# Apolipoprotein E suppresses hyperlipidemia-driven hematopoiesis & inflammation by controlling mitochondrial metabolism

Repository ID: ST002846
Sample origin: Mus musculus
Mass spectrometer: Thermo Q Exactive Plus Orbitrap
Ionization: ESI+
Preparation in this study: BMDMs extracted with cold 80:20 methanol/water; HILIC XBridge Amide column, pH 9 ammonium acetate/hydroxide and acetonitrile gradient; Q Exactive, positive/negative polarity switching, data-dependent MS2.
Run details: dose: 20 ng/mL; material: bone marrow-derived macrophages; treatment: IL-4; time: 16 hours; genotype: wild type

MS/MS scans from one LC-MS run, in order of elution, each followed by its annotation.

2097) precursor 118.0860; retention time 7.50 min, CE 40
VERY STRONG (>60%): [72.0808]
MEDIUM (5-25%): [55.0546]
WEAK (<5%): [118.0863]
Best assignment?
The ion is C5H12NO2+. Likely class: Carboxylic acids and derivatives.
Peak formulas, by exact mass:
- 55.0546 = C4H7+ loss of CH5NO2
- 72.0808 = C4H10N+ loss of CH2O2
- 118.0863 = C5H12NO2+ precursor

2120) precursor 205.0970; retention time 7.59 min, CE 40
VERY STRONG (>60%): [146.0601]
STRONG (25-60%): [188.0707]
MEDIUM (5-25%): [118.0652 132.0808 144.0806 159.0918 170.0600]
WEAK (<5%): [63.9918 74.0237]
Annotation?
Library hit: Tryptophan; C11H12N2O2; [M+H]+; NC(Cc1c[nH]c2ccccc12)C(=O)O. Class: Organoheterocyclic compounds / Indoles and derivatives.
Peak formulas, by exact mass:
- 74.0237 = C2H4NO2+
- 118.0652 = C8H8N+ loss of C3H5NO2
- 132.0808 = C9H10N+ loss of C2H3NO2
- 144.0806 = C10H10N+ loss of CH3NO2
- 146.0601 = C9H8NO+ loss of C2H5NO
- 159.0918 = C10H11N2+ tryptophan immonium
- 170.0600 = C11H8NO+ loss of H2O + NH3
- 188.0707 = C11H10NO2+ loss of NH3

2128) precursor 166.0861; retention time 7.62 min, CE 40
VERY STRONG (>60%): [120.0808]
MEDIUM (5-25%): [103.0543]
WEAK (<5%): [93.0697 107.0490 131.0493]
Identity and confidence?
Level 2: Phenylalanine | C9H11NO2 | [M+H]+ | NC(Cc1ccccc1)C(=O)O.
Peak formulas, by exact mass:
- 93.0697 = C7H9+ loss of C2H3NO2
- 103.0543 = C8H7+ loss of CH5NO2
- 107.0490 = C7H7O+ loss of C2H5NO
- 120.0808 = C8H10N+ loss of CH2O2
- 131.0493 = C9H7O+ loss of H2O + NH3

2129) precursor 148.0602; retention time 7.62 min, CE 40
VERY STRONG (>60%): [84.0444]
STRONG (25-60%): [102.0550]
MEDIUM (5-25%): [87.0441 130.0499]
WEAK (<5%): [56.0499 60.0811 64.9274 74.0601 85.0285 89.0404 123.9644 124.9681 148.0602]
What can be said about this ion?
[M+H]+, C5H9NO4, OC(=O)CCC(N)C(=O)O, glutamic acid [level 2]. Class: Organic acids and derivatives > Carboxylic acids and derivatives.
Peak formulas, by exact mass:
- 56.0499 = C3H6N+ loss of C2H4O4
- 84.0444 = C4H6NO+ loss of CH2O2 + H2O
- 85.0285 = C4H5O2+ loss of CH5NO2
- 102.0550 = C4H8NO2+ loss of CH2O2
- 130.0499 = C5H8NO3+ loss of H2O
- 148.0602 = C5H10NO4+ precursor

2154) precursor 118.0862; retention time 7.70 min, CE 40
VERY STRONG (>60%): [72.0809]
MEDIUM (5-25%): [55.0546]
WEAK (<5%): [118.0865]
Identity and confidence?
The ion is C5H12NO2+. Likely class: Carboxylic acids and derivatives.
Peak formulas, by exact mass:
- 55.0546 = C4H7+ loss of CH5NO2
- 72.0809 = C4H10N+ loss of CH2O2
- 118.0865 = C5H12NO2+ precursor

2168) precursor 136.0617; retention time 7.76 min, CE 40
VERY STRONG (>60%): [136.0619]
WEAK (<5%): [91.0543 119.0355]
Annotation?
The ion is C5H6N5+.
Peak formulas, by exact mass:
- 119.0355 = C5H3N4+ loss of NH3
- 136.0619 = C5H6N5+ precursor

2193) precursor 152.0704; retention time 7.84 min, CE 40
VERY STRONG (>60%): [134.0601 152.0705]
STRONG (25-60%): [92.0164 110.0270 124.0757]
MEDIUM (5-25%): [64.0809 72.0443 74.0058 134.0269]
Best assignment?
The ion is C8H10NO2+.
Possible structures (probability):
- 4-methyl-3,4-dihydropyridine-3,5-dicarbaldehyde, CC1C(C=O)=CN=CC1C=O as [M+H]+, p=11%
- 3-but-2-enylpyrrole-2,5-dione, CC=CCC1=CC(=O)NC1=O as [M+H]+, p=5%
- pyridoxine, Cc1ncc(CO)c(CO)c1O as [M+H-H2O]+, p=4%
- not listed, p=80%
Peak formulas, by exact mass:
- 72.0443 = C3H6NO+ loss of C5H4O
- 124.0757 = C7H10NO+ loss of CO
- 134.0601 = C8H8NO+ loss of H2O
- 152.0705 = C8H10NO2+ precursor

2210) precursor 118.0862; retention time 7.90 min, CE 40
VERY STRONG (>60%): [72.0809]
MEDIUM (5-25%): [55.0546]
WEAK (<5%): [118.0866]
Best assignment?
The ion is C5H12NO2+.
Peak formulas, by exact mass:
- 55.0546 = C4H7+ loss of CH5NO2
- 72.0809 = C4H10N+ loss of CH2O2
- 118.0866 = C5H12NO2+ precursor
